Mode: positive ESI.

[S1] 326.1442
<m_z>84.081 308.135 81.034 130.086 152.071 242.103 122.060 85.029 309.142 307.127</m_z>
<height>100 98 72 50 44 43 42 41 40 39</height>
<annotation>"C5H10N+" "C12H22NO8+" "C5H5O+" "C6H12NO2+" "C8H10NO2+" "C11H16NO5+" "C7H8NO+" "C4H5O2+" "" ""</annotation>
Interpretation: Ion C12H24NO9+, likely [M+H]+ of C12H23NO9; structure open. Confidence 0.93. It comes off at 0.3 min.

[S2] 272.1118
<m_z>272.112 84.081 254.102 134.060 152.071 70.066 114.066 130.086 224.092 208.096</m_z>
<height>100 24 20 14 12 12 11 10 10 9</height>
<annotation>"C12H18NO6+ precursor" "C5H10N+" "C12H16NO5+" "C8H8NO+" "C8H10NO2+" "C4H8N+" "" "C6H12NO2+" "C11H14NO4+" "C11H14NO3+"</annotation>
Interpretation: Precursor ion composition C12H18NO6+; no structure assigned. It comes off at 0.3 min.

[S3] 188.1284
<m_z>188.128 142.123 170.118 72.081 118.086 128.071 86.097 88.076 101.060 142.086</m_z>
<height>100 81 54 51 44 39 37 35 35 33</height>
<annotation>"C9H18NO3+ precursor" "C8H16NO+" "C9H16NO2+" "C4H10N+" "C5H12NO2+" "C6H10NO2+" "C5H12N+" "C4H10NO+" "C5H9O2+" "C7H12NO2+"</annotation>
Interpretation: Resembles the [M+H]+ spectrum of a known compound (CCC=CC(=O)NC(C(=O)O)C(C)C, m/z 200.1281); the precursor differs by -C. Ion C9H18NO3+, neutral C9H17NO3. The link is tentative. It comes off at 0.4 min.

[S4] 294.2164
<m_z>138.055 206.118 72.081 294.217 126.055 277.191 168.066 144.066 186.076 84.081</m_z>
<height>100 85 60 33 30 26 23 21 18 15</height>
<annotation>"C7H8NO2+" "C12H16NO2+" "C4H10N+" "C16H28N3O2+ precursor" "C6H8NO2+" "C16H25N2O2+" "" "" "" "C5H10N+"</annotation>
Interpretation: Ion C16H28N3O2+, likely [M+H]+ of C16H27N3O2; structure open. Confidence 0.93. It comes off at 0.4 min.
Candidates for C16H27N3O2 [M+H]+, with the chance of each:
NCCCCNCCCNC(=O)CCc1ccc(O)cc1 (in silico): 0.17
NCCCNCCCCNC(=O)CCc1ccc(O)cc1 (in silico): 0.05
none of these: 0.78

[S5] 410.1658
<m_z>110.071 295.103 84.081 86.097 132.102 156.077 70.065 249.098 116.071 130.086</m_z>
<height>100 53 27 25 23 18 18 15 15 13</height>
<annotation>"C5H8N3+" "C12H15N4O5+" "C5H10N+" "C5H12N+" "C6H14NO2+" "C6H10N3O2+" "C4H8N+" "" "C5H10NO2+" "C6H12NO2+"</annotation>
Interpretation: Ion C17H24N5O7+, likely [M+H]+ of C17H23N5O7; structure open. Confidence 0.94. It comes off at 0.4 min.
Candidates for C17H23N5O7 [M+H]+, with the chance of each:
CC(=O)NC(CC(=O)O)C(=O)NC(Cc1cnc[nH]1)C(=O)N1CCCC1C(=O)O (in silico): 0.20
none of these: 0.80

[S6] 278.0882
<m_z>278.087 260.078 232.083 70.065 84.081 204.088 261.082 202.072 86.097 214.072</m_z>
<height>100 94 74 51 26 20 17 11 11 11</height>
<annotation>"C11H12N5O4+ precursor" "C11H10N5O3+" "C10H10N5O2+" "C4H8N+" "" "C9H10N5O+" "" "C9H8N5O+" "" "C10H8N5O+"</annotation>
Interpretation: Ion C11H12N5O4+; neutral C11H11N5O4, RDBE 9; structure open. It comes off at 0.5 min.

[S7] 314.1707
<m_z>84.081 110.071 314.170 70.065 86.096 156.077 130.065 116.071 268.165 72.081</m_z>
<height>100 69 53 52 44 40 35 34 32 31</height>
<annotation>"C5H10N+" "C5H8N3+" "C14H24N3O5+ precursor" "C4H8N+" "C5H12N+" "C6H10N3O2+" "C9H8N+" "C5H10NO2+" "C13H22N3O3+" "C4H10N+"</annotation>
Interpretation: Ion C14H24N3O5+, likely [M+H]+ of C14H23N3O5; structure open. Confidence 0.73. It comes off at 0.8 min.

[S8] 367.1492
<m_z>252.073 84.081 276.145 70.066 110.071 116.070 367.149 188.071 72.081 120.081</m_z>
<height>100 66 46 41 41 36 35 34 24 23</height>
<annotation>"C11H12N2O5+•" "C5H10N+" "" "C4H8N+" "" "C5H10NO2+" "C17H23N2O7+ precursor" "C11H10NO2+" "C4H10N+" "C8H10N+"</annotation>
Interpretation: Ion C17H23N2O7+, likely [M+H]+ of C17H22N2O7; structure open. Confidence 0.95. It comes off at 0.8 min.

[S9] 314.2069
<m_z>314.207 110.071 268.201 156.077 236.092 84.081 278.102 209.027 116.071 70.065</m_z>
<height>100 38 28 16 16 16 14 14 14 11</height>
<annotation>"C15H28N3O4+ precursor" "C5H8N3+" "C14H26N3O2+" "C6H10N3O2+" "" "C5H10N+" "" "" "C5H10NO2+" "C4H8N+"</annotation>
Interpretation: Ion formula C15H28N3O4+; adduct and structure open. Confidence 0.98. It comes off at 1.1 min.

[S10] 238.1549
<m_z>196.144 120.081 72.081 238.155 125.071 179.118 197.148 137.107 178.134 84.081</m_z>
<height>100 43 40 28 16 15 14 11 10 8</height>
<annotation>"C10H18N3O+" "C8H10N+" "C4H10N+" "C12H20N3O2+ precursor" "C6H9N2O+" "C10H15N2O+" "" "C8H13N2+" "C10H16N3+" "C5H10N+"</annotation>
Interpretation: Ion formula C12H20N3O2+; adduct and structure open. Confidence 0.91. It comes off at 1.1 min.

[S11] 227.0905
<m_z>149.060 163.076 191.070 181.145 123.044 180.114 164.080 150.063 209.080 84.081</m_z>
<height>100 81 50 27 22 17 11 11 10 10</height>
<annotation>"C9H9O2+" "C10H11O2+" "C11H11O3+" "" "C7H7O2+" "" "" "" "" ""</annotation>
Interpretation: Ion C11H15O5+, likely [M+H]+ of C11H14O5; structure open. Confidence 0.99. It comes off at 1.2 min.
Candidates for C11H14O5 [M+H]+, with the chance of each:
4-Hydroxy-5-(3,5-dihydroxyphenyl)valeric acid, O=C(O)CCC(O)Cc1cc(O)cc(O)c1: 0.13
O=C(O)CC(O)CCc1cc(O)cc(O)c1 (in silico): 0.03
none of these: 0.84

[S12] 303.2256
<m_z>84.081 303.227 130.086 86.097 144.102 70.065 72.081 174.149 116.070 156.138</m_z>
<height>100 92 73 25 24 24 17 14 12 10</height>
<annotation>"C5H10N+" "C15H31N2O4+ precursor" "C6H12NO2+" "C5H12N+" "C7H14NO2+" "C4H8N+" "C4H10N+" "C9H20NO2+" "C5H10NO2+" "C9H18NO+"</annotation>
Interpretation: Ion C15H31N2O4+, likely [M+H]+ of C15H30N2O4; structure open. Likely class: Carboxylic acids and derivatives. Confidence 0.93. It comes off at 1.5 min.
Candidates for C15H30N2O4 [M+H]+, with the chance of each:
CCCCCCC(O)CC(=O)NC(CCCCN)C(=O)O (in silico): 0.14
3-hydroxydecanoyl ornithine, CCCCCCCC(O)CC(=O)NC(CCCN)C(=O)O: 0.11
none of these: 0.75

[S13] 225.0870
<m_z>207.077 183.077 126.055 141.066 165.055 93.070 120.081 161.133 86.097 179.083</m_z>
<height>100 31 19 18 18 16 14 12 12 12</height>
<annotation>"C10H11N2O3+" "C8H11N2O3+" "C6H8NO2+" "C6H9N2O2+" "C9H9O3+" "C7H9+" "C8H10N+" "" "" ""</annotation>
Interpretation: Ion C10H13N2O4+, likely [M+H]+ of C10H12N2O4; structure open. Confidence 0.89. It comes off at 1.5 min.

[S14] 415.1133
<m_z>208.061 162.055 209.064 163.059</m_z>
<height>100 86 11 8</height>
<annotation>"C10H10NO4+" "C9H8NO2+" "" ""</annotation>
Interpretation: Ion formula C20H19N2O8+; adduct and structure open. Confidence 0.98. It comes off at 1.5 min.

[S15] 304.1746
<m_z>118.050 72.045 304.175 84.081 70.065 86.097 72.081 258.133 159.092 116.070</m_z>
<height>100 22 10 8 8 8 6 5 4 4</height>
<annotation>"C4H8NO3+" "C3H6NO+" "C14H26NO6+ precursor" "C5H10N+" "C4H8N+" "C5H12N+" "C4H10N+" "C12H20NO5+" "" "C5H10NO2+"</annotation>
Interpretation: Level 4: C14H25NO6 | [M+H]+. It comes off at 1.9 min.

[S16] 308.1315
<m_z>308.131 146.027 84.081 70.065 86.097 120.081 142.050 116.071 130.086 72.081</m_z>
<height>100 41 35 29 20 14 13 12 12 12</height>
<annotation>"C16H22NO3S+ precursor" "C5H8NO2S+" "C5H10N+" "C4H8N+" "C5H12N+" "C8H10N+" "C6H8NO3+" "C5H10NO2+" "C6H12NO2+" "C4H10N+"</annotation>
Interpretation: C16H22NO3S+ fits the precursor and fragments; [M+H]+ of C16H21NO3S. Structure not assigned. It comes off at 1.9 min.

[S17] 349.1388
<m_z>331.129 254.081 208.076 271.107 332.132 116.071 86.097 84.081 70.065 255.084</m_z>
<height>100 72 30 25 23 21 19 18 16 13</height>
<annotation>"C17H19N2O5+" "C15H12NO3+" "C14H10NO+" "C15H15N2O3+" "" "C5H10NO2+" "C5H12N+" "C5H10N+" "C4H8N+" ""</annotation>
Interpretation: C17H21N2O6+ fits the precursor and fragments; [M+H]+ of C17H20N2O6. Structure not assigned. It comes off at 2.0 min.

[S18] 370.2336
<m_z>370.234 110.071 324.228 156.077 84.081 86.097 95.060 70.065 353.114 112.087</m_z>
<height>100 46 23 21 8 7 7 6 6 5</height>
<annotation>"C18H32N3O5+ precursor" "C5H8N3+" "C17H30N3O3+" "C6H10N3O2+" "C5H10N+" "C5H12N+" "C5H7N2+" "C4H8N+" "" "C5H10N3+"</annotation>
Interpretation: Tentative composition C18H32N3O5+. Confidence 0.84. It comes off at 2.1 min.

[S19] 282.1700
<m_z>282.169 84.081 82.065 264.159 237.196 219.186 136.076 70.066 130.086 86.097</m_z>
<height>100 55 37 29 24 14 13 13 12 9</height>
<annotation>"C15H24NO4+ precursor" "C5H10N+" "C5H8N+" "C15H22NO3+" "" "" "C8H10NO+" "C4H8N+" "C6H12NO2+" "C5H12N+"</annotation>
Interpretation: Ion formula C15H24NO4+; adduct and structure open. Confidence 0.99. It comes off at 2.1 min.

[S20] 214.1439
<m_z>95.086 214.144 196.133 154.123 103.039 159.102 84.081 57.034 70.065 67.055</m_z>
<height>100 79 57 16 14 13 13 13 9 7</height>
<annotation>"C7H11+" "C11H20NO3+ precursor" "C11H18NO2+" "C9H16NO+" "C4H7O3+" "C8H15O3+" "C5H10N+" "C3H5O+" "C4H8N+" "C5H7+"</annotation>
Interpretation: Ion formula C11H20NO3+; adduct and structure open. Confidence 1.00. It comes off at 2.1 min.

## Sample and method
Sample origin: Mus musculus
Mass spectrometer: Q Exactive
Study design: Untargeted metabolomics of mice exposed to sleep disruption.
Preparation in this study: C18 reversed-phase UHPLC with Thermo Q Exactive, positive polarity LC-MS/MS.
Sample metadata: strain: C57BL/6N; method: C18 reversed-phase UHPLC, positive mode, Q Exactive; treatment: sleep disruption (group not specified)
Data set: ONR MouseStudy
Repository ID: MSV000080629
